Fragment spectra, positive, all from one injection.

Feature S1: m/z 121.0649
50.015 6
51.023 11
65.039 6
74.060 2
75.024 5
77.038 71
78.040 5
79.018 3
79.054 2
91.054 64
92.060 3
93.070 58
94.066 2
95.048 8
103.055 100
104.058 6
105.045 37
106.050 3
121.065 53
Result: Composition C8H9O+; not identified further. tR 1.9 min.
Peak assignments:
121.065: precursor
103.055: C8H7+
95.048: C6H7O+
93.070: C7H9+
91.054: C7H7+
77.038: C6H5+
65.039: C5H5+
51.023: C4H3+

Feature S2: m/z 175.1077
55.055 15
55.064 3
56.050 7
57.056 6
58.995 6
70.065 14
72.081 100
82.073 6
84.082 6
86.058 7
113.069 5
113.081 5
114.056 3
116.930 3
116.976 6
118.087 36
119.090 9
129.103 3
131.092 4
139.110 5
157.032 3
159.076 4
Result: Ion C7H15N2O3+, likely [M+H]+ of C7H14N2O3; structure open. Class: Carboxylic acids and derivatives. tR 1.9 min.
Peak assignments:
118.087: C5H12NO2+
84.082: C5H10N+
72.081: C4H10N+
70.065: C4H8N+
56.050: C3H6N+
55.055: C4H7+
Structure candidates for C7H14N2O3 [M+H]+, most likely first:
Gly-Val, CC(C)C(NC(=O)CN)C(=O)O, p=0.12
Glycylnorvaline, CCCC(NC(=O)CN)C(=O)O, p=0.03
none of these, p=0.85

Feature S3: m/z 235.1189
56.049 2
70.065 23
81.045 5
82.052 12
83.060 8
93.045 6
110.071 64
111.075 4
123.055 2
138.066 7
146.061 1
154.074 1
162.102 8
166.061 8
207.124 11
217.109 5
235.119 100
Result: Neutral formula C11H14N4O2 ([M+H]+); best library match Cyclo(his-pro), SMILES O=C1NC(Cc2cnc[nH]2)C(=O)N2CCCC12. Class: Organic acids and derivatives > Carboxylic acids and derivatives. tR 1.9 min.
Peak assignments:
235.119: precursor
217.109: C11H13N4O+
207.124: C10H15N4O+
166.061: C7H8N3O2+
162.102: C9H12N3+
138.066: C6H8N3O+
123.055: C6H7N2O+
110.071: C5H8N3+
93.045: C5H5N2+
83.060: C4H7N2+
81.045: C4H5N2+
70.065: C4H8N+
56.049: C3H6N+

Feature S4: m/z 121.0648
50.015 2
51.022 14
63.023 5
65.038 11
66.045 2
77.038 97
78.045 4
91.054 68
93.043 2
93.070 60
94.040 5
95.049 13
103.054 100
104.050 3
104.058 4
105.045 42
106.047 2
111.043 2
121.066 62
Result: Composition C8H9O+; not identified further. tR 1.9 min.
Peak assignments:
121.066: precursor
103.054: C8H7+
95.049: C6H7O+
93.070: C7H9+
91.054: C7H7+
77.038: C6H5+
65.038: C5H5+
63.023: C5H3+
51.022: C4H3+

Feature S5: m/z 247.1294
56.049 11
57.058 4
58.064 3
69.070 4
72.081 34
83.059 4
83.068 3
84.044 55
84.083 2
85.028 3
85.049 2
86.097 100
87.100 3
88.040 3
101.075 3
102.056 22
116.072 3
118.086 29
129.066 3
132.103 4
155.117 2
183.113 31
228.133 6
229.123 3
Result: Composition C10H19N2O5+; not identified further. Class: Carboxylic acids and derivatives. tR 1.9 min.
Peak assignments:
183.113: C9H15N2O2+
118.086: C5H12NO2+
102.056: C4H8NO2+
86.097: C5H12N+
84.044: C4H6NO+
72.081: C4H10N+
56.049: C3H6N+

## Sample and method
Organism: Pseudomonas aeruginosa
MS platform: timsTOF Pro
This injection: material: bacterial cell pellet; strain: isolate CH4681; method: reversed-phase C18 LC-MS, ESI positive, timsTOF Pro; medium: LB medium; time: grown to OD600 about 2; extract: methanol
Title: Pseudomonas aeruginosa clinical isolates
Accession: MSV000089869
